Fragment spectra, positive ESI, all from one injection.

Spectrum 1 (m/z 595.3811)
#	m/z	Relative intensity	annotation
1	86.096	70	C5H12N+
2	181.133	56	C10H17N2O+
3	185.128	32	C9H17N2O2+
4	209.128	100	C11H17N2O2+
5	280.165	49	C14H22N3O3+
6	322.212	64	C17H28N3O3+
7	348.228	33	C19H30N3O3+
8	393.249	67	C20H33N4O4+
9	464.286	34	C23H38N5O5+
10	577.370	88	C29H49N6O6+ (loss of H2O)
Which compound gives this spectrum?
C29H51N6O7+; most likely C29H50N6O7 as [M+H]+. No structure assigned. Estimated probability 0.76. It comes off at 4.7 min.

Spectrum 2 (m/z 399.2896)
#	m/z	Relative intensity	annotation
1	109.101	8	C8H13+
2	121.101	11
3	147.117	9	C11H15+
4	157.101	16	C12H13+
5	159.117	9	C12H15+
6	253.195	50	C19H25+
7	271.206	100	C19H27O+
8	272.209	13
9	339.162	13
10	399.291	15	C26H39O3+ precursor
What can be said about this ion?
C26H39O3+; most likely C26H38O3 as [M+H]+. No structure assigned. Estimated probability 0.91. It comes off at 4.7 min.
Candidates for C26H38O3 [M+H]+, with the chance of each: 12% CC1C2C(CC3C4CC=C5CC(O)CCC5(C)C4CCC32C)OC12CCC=CO2 (in silico); 5% CC1=CC(=O)C(C(C)C2CCC3C4CC=C5CC(O)CCC5(C)C4CCC23C)O1; 83% not listed

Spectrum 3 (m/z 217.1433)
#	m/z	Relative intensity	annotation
1	69.070	35	C5H9+
2	81.070	18	C6H9+
3	93.070	11	C7H9+
4	95.085	9	C7H11+
5	97.065	8	C6H9O+
6	97.101	10	C7H13+
7	111.117	9
8	121.101	28
9	139.112	99	C9H15O+ (loss of C2H6O3)
10	157.122	100	C9H17O2+ (loss of C2H4O2)
What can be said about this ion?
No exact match. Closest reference: 3-hydroxy-8-undecenoic acid, CCC=CCCCCC(O)CC(=O)O ([M+H]+ 201.1485), shifted by +15.9949 (+O). (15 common, 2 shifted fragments) That gives C11H20O4 ([M+H]+). The link is tentative. It comes off at 4.7 min.

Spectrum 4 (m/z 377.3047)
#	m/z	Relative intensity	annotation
1	81.070	64	C6H9+
2	95.085	100	C7H11+
3	107.085	48	C8H11+
4	109.101	95	C8H13+
5	121.101	45
6	123.117	52	C9H15+
7	127.112	52	C8H15O+
8	135.117	79	C10H15+
9	153.127	43
10	359.294	61	C24H39O2+ (loss of H2O)
What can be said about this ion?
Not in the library, but it fragments like Panaxadiol (CC1(C)CCCC(C)(C2CCC3(C)C2C(O)CC2C4(C)CCC(O)C(C)(C)C4CCC23C)O1) offset by -84.0939 = -C6H12. 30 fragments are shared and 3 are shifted. That gives C24H40O3 ([M+H]+). The link is tentative. It comes off at 4.8 min.

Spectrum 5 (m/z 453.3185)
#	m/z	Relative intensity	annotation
1	81.070	1
2	95.085	1	C7H11+
3	100.112	1
4	109.101	1
5	121.101	1
6	417.297	8
7	418.301	1
8	435.308	29	C24H44NaO5+ (loss of H2O)
9	436.311	4
10	453.318	100	C24H46NaO6+ precursor
Annotation?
C24H46NaO6+; most likely C24H46O6 as [M+Na]+. No structure assigned. Estimated probability 0.95. It comes off at 4.8 min.

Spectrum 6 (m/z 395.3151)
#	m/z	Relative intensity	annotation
1	81.070	67	C6H9+
2	95.085	100	C7H11+
3	107.086	45	C8H11+
4	109.101	96	C8H13+
5	121.101	46
6	123.117	56	C9H15+
7	127.112	48	C8H15O+
8	135.117	68	C10H15+
9	341.284	39	C24H37O+ (loss of 3 H2O)
10	359.294	65	C24H39O2+ (loss of 2 H2O)
Identity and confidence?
The ion is C24H43O4+. Estimated probability 0.95. It comes off at 4.8 min.

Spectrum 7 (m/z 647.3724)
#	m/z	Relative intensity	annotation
1	500.320	2
2	557.341	3	C27H46N6NaO5+ (loss of C3H6O3)
3	575.352	2	C27H48N6NaO6+ (loss of C3H4O2)
4	585.336	1	C28H46N6NaO6+ (loss of C2H6O2)
5	601.367	2	C29H50N6NaO6+ (loss of CH2O2)
6	603.347	15	C28H48N6NaO7+ (loss of C2H4O)
7	604.350	3
8	619.378	2	C29H52N6NaO7+ (loss of CO)
9	629.362	5	C30H50N6NaO7+ (loss of H2O)
10	647.372	100	C30H52N6NaO8+ precursor
Best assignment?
C30H52N6NaO8+; most likely C30H52N6O8 as [M+Na]+. No structure assigned. Class: Carboxylic acids and derivatives. Estimated probability 0.98. It comes off at 4.8 min.

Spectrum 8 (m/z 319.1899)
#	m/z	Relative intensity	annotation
1	119.049	19
2	197.132	37	C15H17+
3	237.164	30	C18H21+ (loss of CH6O4)
4	255.138	23
5	255.174	44	C18H23O+ (loss of CH2O2 + H2O)
6	265.158	38	C19H21O+ (loss of 3 H2O)
7	273.185	15	C18H25O2+ (loss of CH2O2)
8	283.169	100	C19H23O2+ (loss of 2 H2O)
9	301.180	48	C19H25O3+ (loss of H2O)
10	319.189	53	C19H27O4+ precursor
Annotation?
Level 3: related to the [M+H]+ ion of Zaluzanin C, 15-hydroxy, C=C1C(=O)OC2C1CCC(=C)C1CC(O)C(CO)C12, with +C4H6 (+54.0470 Da). (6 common, 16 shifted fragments) Formula C19H26O4, [M+H]+. The scaffold is a hypothesis. It comes off at 4.8 min.

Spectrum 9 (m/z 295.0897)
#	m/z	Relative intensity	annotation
1	243.092	8	C17H11N2+ (loss of H4OS)
2	244.099	67	C17H12N2+•
3	245.105	15
4	262.056	24	C16H10N2S+•
5	263.063	29	C16H11N2S+ (loss of CH4O)
6	277.079	89	C17H13N2S+ (loss of H2O)
7	277.216	10
8	278.087	100	C17H14N2S+•
9	279.090	10
10	295.090	28	C17H15N2OS+ precursor
Which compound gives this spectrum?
C17H15N2OS+; most likely C17H14N2OS as [M+H]+. No structure assigned. Estimated probability 0.96. It comes off at 4.8 min.

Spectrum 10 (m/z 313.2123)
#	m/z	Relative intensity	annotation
1	69.070	14	C5H9+
2	81.070	14	C6H9+
3	83.085	41	C6H11+
4	95.085	33	C7H11+
5	111.080	12	C7H11O+
6	137.132	37	C10H17+
7	149.132	15	C11H17+
8	167.143	82	C11H19O+
9	238.180	100	C14H24NO2+ (loss of C2H5NO2)
10	313.214	22	C16H29N2O4+ precursor
Which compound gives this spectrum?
The ion is C16H29N2O4+. Estimated probability 0.97. It comes off at 4.8 min.

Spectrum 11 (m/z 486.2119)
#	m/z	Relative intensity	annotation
1	85.028	17	C4H5O2+
2	127.039	8	C6H7O3+
3	145.049	7	C6H9O4+
4	260.083	25	C18H12O2+•
5	275.107	100	C19H15O2+
6	276.110	11
7	292.109	62	C19H16O3+•
8	293.112	7
9	307.133	75	C20H19O3+
10	308.136	9
Which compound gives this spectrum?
C26H32NO8+; most likely C26H28O8 as [M+NH4]+. No structure assigned. Estimated probability 1.00. It comes off at 4.9 min.
Candidates for C26H28O8 [M+NH4]+, with the chance of each: 14% Cucurbitarin C, COc1cc(-c2ccccc2)c(OC2OC(CO)C(O)C(O)C2O)c(OC)c1-c1ccccc1; 86% not listed

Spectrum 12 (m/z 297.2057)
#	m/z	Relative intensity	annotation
1	69.070	11	C5H9+
2	81.070	15	C6H9+
3	95.085	18	C7H11+
4	109.101	11	C8H13+
5	139.075	19	C8H11O2+
6	167.070	100	C9H11O3+
7	255.159	13	C14H23O4+ (loss of C3H6)
8	279.195	93	C17H27O3+ (loss of H2O)
9	279.230	11
10	280.199	11
Identity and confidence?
The ion is C17H29O4+. Estimated probability 1.00. It comes off at 4.9 min.

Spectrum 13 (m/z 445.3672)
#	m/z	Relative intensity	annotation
1	81.070	70	C6H9+
2	95.085	96	C7H11+
3	107.085	59	C8H11+
4	109.101	100	C8H13+
5	121.101	55
6	123.117	54	C9H15+
7	127.112	39	C8H15O+
8	135.117	70	C10H15+
9	149.132	59	C11H17+
10	427.356	46
Which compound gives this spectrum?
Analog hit: Uvaol | CC1CCC2(CO)CCC3(C)C(=CCC4C5(C)CCC(O)C(C)(C)C5CCC43C)C2C1C | [M+H]+ | delta +1.9793 | +O -CH2. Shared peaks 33, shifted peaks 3. Likely C29H48O3, observed as [M+H]+. Treat the relationship as a lead only. It comes off at 4.9 min.

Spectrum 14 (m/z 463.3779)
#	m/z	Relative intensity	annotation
1	81.070	63	C6H9+
2	95.085	91	C7H11+
3	107.085	54	C8H11+
4	109.101	100	C8H13+
5	121.101	51
6	123.117	52	C9H15+
7	127.112	43	C8H15O+
8	135.117	69	C10H15+
9	149.132	56	C11H17+
10	427.357	44	C29H47O2+ (loss of 2 H2O)
Annotation?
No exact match. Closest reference: Panaxadiol, CC1(C)CCCC(C)(C2CCC3(C)C2C(O)CC2C4(C)CCC(O)C(C)(C)C4CCC23C)O1 ([M+H]+ 461.3989), shifted by +1.9793 (+O -CH2). 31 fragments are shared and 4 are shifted. That gives C29H50O4 ([M+H]+). The scaffold is a hypothesis. It comes off at 4.9 min.

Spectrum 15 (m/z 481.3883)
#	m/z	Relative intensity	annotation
1	81.070	59	C6H9+
2	95.085	81	C7H11+
3	107.085	48	C8H11+
4	109.101	100	C8H13+
5	121.101	49
6	123.117	52	C9H15+
7	127.112	55	C8H15O+
8	135.117	67	C10H15+
9	149.132	46	C11H17+
10	427.357	63	C29H47O2+ (loss of 3 H2O)
Identity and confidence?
The ion is C29H53O5+. This ion alone may not settle the call. Estimated probability 0.91. It comes off at 4.9 min.

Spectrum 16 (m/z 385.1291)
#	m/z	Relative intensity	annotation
1	171.040	24
2	232.099	52	C16H12N2+•
3	271.085	16
4	272.118	33	C18H14N3+
5	298.097	96	C19H12N3O+ (loss of C3H5NO2)
6	326.092	81	C20H12N3O2+ (loss of C2H5NO)
7	339.124	14	C21H15N4O+ (loss of CH2O2)
8	357.134	100	C21H17N4O2+ (loss of CO)
9	358.137	16
10	385.129	37	C22H17N4O3+ precursor
What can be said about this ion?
C22H17N4O3+; most likely C22H16N4O3 as [M+H]+. No structure assigned. Estimated probability 0.96. It comes off at 5.0 min.
Candidates for C22H16N4O3 [M+H]+, with the chance of each: 15% Gliocladin C, CN1C(=O)C(=O)N2C(=CC3(c4c[nH]c5ccccc45)c4ccccc4NC23)C1=O; 85% not listed

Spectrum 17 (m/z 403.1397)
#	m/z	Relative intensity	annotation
1	232.099	100	C16H12N2+•
2	233.103	12
3	258.102	26	C17H12N3+
4	270.103	19	C18H12N3+
5	286.097	24	C18H12N3O+
6	326.092	26	C20H12N3O2+ (loss of C2H7NO2)
7	329.140	14	C20H17N4O+ (loss of C2H2O3)
8	339.123	15	C21H15N4O+ (loss of CH2O2 + H2O)
9	357.134	18	C21H17N4O2+ (loss of CH2O2)
10	385.129	41	C22H17N4O3+ (loss of H2O)
Best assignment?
C22H19N4O4+; most likely C22H18N4O4 as [M+H]+. No structure assigned. Estimated probability 0.99. It comes off at 5.1 min.

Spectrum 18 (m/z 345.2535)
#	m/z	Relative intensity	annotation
1	83.085	4	C6H11+
2	86.060	6	C4H8NO+
3	97.101	8	C7H13+
4	104.071	4	C4H10NO2+
5	174.115	14	C11H14N2+•
6	231.185	4	C15H23N2+
7	244.193	15	C16H24N2+•
8	245.201	18	C16H25N2+
9	274.167	9	C16H22N2O2+•
10	345.253	100	C21H33N2O2+ precursor
What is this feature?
C21H33N2O2+; most likely C21H32N2O2 as [M+H]+. No structure assigned. Estimated probability 0.72. It comes off at 5.1 min.

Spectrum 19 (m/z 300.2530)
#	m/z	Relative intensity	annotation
1	69.070	14	C5H9+
2	81.070	15	C6H9+
3	85.065	26	C5H9O+
4	86.060	17
5	95.085	35	C7H11+
6	109.101	100	C8H13+
7	121.101	12
8	151.148	14	C11H19+
9	167.107	16
10	237.185	33	C15H25O2+ (loss of C2H9NO)
Best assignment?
C17H34NO3+; most likely C17H30O3 as [M+NH4]+. No structure assigned. Estimated probability 0.99. It comes off at 5.1 min.

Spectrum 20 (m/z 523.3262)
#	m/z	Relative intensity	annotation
1	67.054	25	C5H7+
2	85.065	74	C5H9O+
3	95.049	23	C6H7O+
4	113.060	61	C6H9O2+
5	199.071	71
6	285.185	86	C19H25O2+
7	303.195	100	C19H27O3+
8	315.231	76	C21H31O2+
9	487.304	28	C29H43O6+ (loss of 2 H2O)
10	505.315	64	C29H45O7+ (loss of H2O)
Best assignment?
The ion is C29H47O8+. Class: Steroids and steroid derivatives. Estimated probability 1.00. It comes off at 5.1 min.

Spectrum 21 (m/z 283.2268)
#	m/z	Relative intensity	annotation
1	57.070	60	C4H9+
2	69.070	67	C5H9+
3	81.070	100	C6H9+
4	93.070	51	C7H9+
5	95.086	86	C7H11+
6	107.086	58	C8H11+
7	125.060	94	C7H9O2+
8	135.117	77	C10H15+
9	149.132	52	C11H17+
10	219.211	93	C16H27+ (loss of CH2O2 + H2O)
Which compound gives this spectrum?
The ion is C17H31O3+. Estimated probability 1.00. It comes off at 5.2 min.

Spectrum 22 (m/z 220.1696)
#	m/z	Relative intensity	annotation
1	71.086	12	C5H11+
2	99.080	10	C6H11O+
3	105.070	100	C8H9+
4	106.073	4
5	116.107	2	C6H14NO+
6	122.096	99	C8H12N+ (loss of C6H10O)
7	123.100	4
8	135.117	2
9	220.169	49	C14H22NO+ precursor
Best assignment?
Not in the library, but it fragments like phenylethylamide 275 (CCCCCCCCCC(=O)NCCc1ccccc1) offset by -56.0626 = -C4H8. 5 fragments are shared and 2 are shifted. Likely C14H21NO, observed as [M+H]+. Probably C4H8 fewer (shorter chain); the site is not known. It comes off at 5.2 min.

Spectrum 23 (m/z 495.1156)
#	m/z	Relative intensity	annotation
1	181.061	10	C8H9N2O3+
2	199.071	100	C8H11N2O4+
3	200.075	4
4	232.100	57
5	233.107	38
6	234.111	3
7	314.114	5	C16H16N3O4+
8	395.150	5	C24H19N4O2+ (loss of H4O2S2)
9	412.153	6
10	413.160	12	C24H21N4O3+ (loss of H2OS2)
Identity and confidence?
C24H23N4O4S2+; most likely C24H22N4O4S2 as [M+H]+. No structure assigned. Estimated probability 0.99. It comes off at 5.3 min.
Candidates for C24H22N4O4S2 [M+H]+, with the chance of each: 43% bionectin B, CC(O)C12SSC3(C(=O)N1C)C(O)C1(c4c[nH]c5ccccc45)c4ccccc4NC1N3C2=O; 57% not listed

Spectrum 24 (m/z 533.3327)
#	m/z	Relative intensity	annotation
1	67.054	20	C5H7+
2	81.070	33	C6H9+
3	95.086	32	C7H11+
4	109.101	23	C8H13+
5	121.101	25
6	135.117	22	C10H15+
7	149.132	22	C11H17+
8	243.211	37	C18H27+
9	261.221	100	C18H29O+
10	353.268	54	C21H37O4+
Identity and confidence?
C27H49O10+; most likely C27H48O10 as [M+H]+. No structure assigned. Estimated probability 0.96. It comes off at 5.3 min.

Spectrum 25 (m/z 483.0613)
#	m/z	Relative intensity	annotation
1	155.045	100	C6H7N2O3+
2	156.049	3
3	232.099	29
4	233.107	71
5	234.111	7
6	243.092	5
7	250.961	6
8	270.087	6
9	369.134	19
10	465.298	4
Best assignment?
C22H19N4O3S3+; most likely C22H18N4O3S3 as [M+H]+. No structure assigned. Estimated probability 0.93. It comes off at 5.4 min.

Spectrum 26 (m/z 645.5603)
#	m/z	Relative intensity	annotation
1	81.070	82	C6H9+
2	95.086	100	C7H11+
3	107.086	68	C8H11+
4	109.101	95	C8H13+
5	121.101	69
6	123.117	49	C9H15+
7	135.117	74	C10H15+
8	149.132	52	C11H17+
9	465.300	45
10	645.561	46	C45H73O2+ precursor
Which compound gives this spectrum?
The ion is best explained as C45H73O2+. It comes off at 5.5 min.

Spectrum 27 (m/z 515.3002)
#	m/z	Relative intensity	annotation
1	97.065	12	C6H9O+
2	123.080	33	C8H11O+
3	215.143	16	C15H19O+
4	329.211	6	C21H29O3+
5	337.216	7	C23H29O2+
6	451.284	10	C29H39O4+ (loss of CH2O2 + H2O)
7	469.294	20	C29H41O5+ (loss of CH2O2)
8	479.279	11	C30H39O5+ (loss of 2 H2O)
9	497.290	100	C30H41O6+ (loss of H2O)
10	498.293	18
Annotation?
The ion is C30H43O7+. Estimated probability 1.00. It comes off at 5.5 min.

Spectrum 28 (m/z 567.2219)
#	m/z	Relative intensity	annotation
1	81.070	36	C6H9+
2	231.102	23	C14H15O3+
3	393.133	35	C23H21O6+
4	395.111	26
5	461.196	37	C28H29O6+
6	471.179	27	C29H27O6+ (loss of C2H8O4)
7	479.206	44	C28H31O7+ (loss of C3H4O3)
8	489.191	87	C29H29O7+ (loss of C2H6O3)
9	507.201	100	C29H31O8+ (loss of C2H4O2)
10	525.212	62	C29H33O9+ (loss of C2H2O)
Which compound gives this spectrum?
The ion is C31H35O10+. Estimated probability 0.95. It comes off at 5.5 min.

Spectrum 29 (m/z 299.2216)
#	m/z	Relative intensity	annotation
1	57.070	40	C4H9+
2	81.070	26	C6H9+
3	93.070	85	C7H9+
4	127.112	44	C8H15O+
5	147.117	37	C11H15+
6	165.127	31	C11H17O+
7	183.138	30	C11H19O2+
8	217.195	29	C16H25+ (loss of CH6O4)
9	235.206	68	C16H27O+ (loss of CH2O2 + H2O)
10	263.201	100	C17H27O2+ (loss of 2 H2O)
What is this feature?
The ion is C17H31O4+. Estimated probability 1.00. It comes off at 5.6 min.

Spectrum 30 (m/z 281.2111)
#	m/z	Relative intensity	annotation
1	57.070	31	C4H9+
2	81.070	31	C6H9+
3	93.070	48	C7H9+
4	123.117	26	C9H15+
5	127.112	29	C8H15O+
6	147.117	45	C11H15+
7	165.127	37	C11H17O+
8	183.138	31	C11H19O2+ (loss of C6H10O)
9	235.206	42	C16H27O+ (loss of CH2O2)
10	263.201	100	C17H27O2+ (loss of H2O)
What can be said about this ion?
The ion is C17H29O3+. Estimated probability 1.00. It comes off at 5.6 min.

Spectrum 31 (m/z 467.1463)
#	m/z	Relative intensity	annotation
1	55.055	16	C4H7+
2	83.049	36	C5H7O+
3	111.080	41	C7H11O+
4	289.062	35	C16H14ClO3+
5	303.078	35	C17H16ClO3+
6	331.073	52	C18H16ClO4+
7	349.083	20	C18H18ClO5+
8	387.097	22
9	389.115	100	C21H22ClO5+ (loss of C2H6O3)
10	449.136	51	C23H26ClO7+ (loss of H2O)
Which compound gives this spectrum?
C23H28ClO8+; most likely C23H27ClO8 as [M+H]+. No structure assigned. Estimated probability 0.99. It comes off at 5.7 min.

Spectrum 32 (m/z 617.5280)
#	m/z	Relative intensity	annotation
1	81.070	75	C6H9+
2	95.086	100	C7H11+
3	107.085	58	C8H11+
4	109.101	87	C8H13+
5	121.101	73
6	133.101	49	C10H13+
7	135.117	66	C10H15+
8	147.117	53	C11H15+
9	149.132	48	C11H17+
10	161.132	50	C12H17+
Best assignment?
Precursor ion composition C43H69O2+; no structure assigned. It comes off at 5.7 min.

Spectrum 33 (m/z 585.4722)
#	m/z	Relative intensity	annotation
1	81.070	61	C6H9+
2	95.085	86	C7H11+
3	109.101	100	C8H13+
4	121.101	48
5	123.117	48	C9H15+
6	127.112	54	C8H15O+
7	135.117	74	C10H15+
8	149.132	55	C11H17+
9	495.419	56	C34H55O2+ (loss of H10O5)
10	513.430	58	C34H57O3+ (loss of H8O4)
What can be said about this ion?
Formula only (level 4): C34H64O7, [M+H]+. It comes off at 5.8 min.

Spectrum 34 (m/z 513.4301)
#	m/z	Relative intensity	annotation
1	81.070	66	C6H9+
2	95.085	96	C7H11+
3	107.085	53	C8H11+
4	109.101	100	C8H13+
5	121.101	58
6	123.117	54	C9H15+
7	127.112	42	C8H15O+
8	135.117	75	C10H15+
9	149.132	59	C11H17+
10	163.148	37	C12H19+
Annotation?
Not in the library, but it fragments like Uvaol (CC1CCC2(CO)CCC3(C)C(=CCC4C5(C)CCC(O)C(C)(C)C5CCC43C)C2C1C) offset by +70.0419 = +C4H6O. (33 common, 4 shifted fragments) Likely C34H56O3, observed as [M+H]+. The scaffold is a hypothesis. Possibly an in-source product of scan 33. It comes off at 5.8 min.

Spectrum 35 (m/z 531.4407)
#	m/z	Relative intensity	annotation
1	81.070	65	C6H9+
2	95.086	94	C7H11+
3	107.086	52	C8H11+
4	109.101	87	C8H13+
5	119.086	100	C9H11+
6	121.101	59
7	123.117	49	C9H15+
8	127.112	45	C8H15O+
9	135.117	59	C10H15+
10	149.132	50	C11H17+
Identity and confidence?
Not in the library, but it fragments like Panaxadiol (CC1(C)CCCC(C)(C2CCC3(C)C2C(O)CC2C4(C)CCC(O)C(C)(C)C4CCC23C)O1) offset by +70.0419 = +C4H6O. (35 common, 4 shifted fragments) Likely C34H58O4, observed as [M+H]+. The formula is firmer than the structure. It comes off at 5.8 min.

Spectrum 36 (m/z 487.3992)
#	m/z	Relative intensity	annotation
1	74.096	47
2	81.070	59	C6H9+
3	95.086	87	C7H11+
4	109.101	100	C8H13+
5	121.101	98
6	127.112	47	C8H15O+
7	135.117	73	C10H15+
8	149.133	53	C11H17+
9	397.347	49	C28H45O+ (loss of H10O5)
10	415.356	59	C28H47O2+ (loss of H8O4)
Best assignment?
C28H55O6+; most likely C28H54O6 as [M+H]+. No structure assigned. Estimated probability 0.91. It comes off at 5.8 min.

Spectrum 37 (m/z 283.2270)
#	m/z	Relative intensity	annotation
1	57.070	56	C4H9+
2	69.070	64	C5H9+
3	81.070	93	C6H9+
4	95.086	100	C7H11+
5	107.086	51	C8H11+
6	109.101	59	C8H13+
7	125.060	50	C7H9O2+
8	135.117	62	C10H15+
9	219.211	55	C16H27+ (loss of CH2O2 + H2O)
10	265.216	50	C17H29O2+ (loss of H2O)
Best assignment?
The ion is C17H31O3+. Estimated probability 1.00. It comes off at 5.9 min.

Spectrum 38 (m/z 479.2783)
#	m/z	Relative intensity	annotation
1	69.070	10	C5H9+
2	97.065	15	C6H9O+
3	123.080	67	C8H11O+
4	163.075	17	C10H11O2+
5	285.148	10	C18H21O3+
6	328.203	13	C21H28O3+•
7	329.211	24	C21H29O3+
8	451.284	42	C29H39O4+ (loss of CO)
9	461.268	10	C30H37O4+ (loss of H2O)
10	479.279	100	C30H39O5+ precursor
Identity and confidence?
Formula only (level 4): ion C30H39O5+; adduct uncertain. It comes off at 6.0 min.

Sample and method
Source: Alternaria
Instrument: Q Exactive
Sample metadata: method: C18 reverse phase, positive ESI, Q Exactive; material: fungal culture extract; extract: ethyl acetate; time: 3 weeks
Project: Chemical and Genetic Fungal Diversity
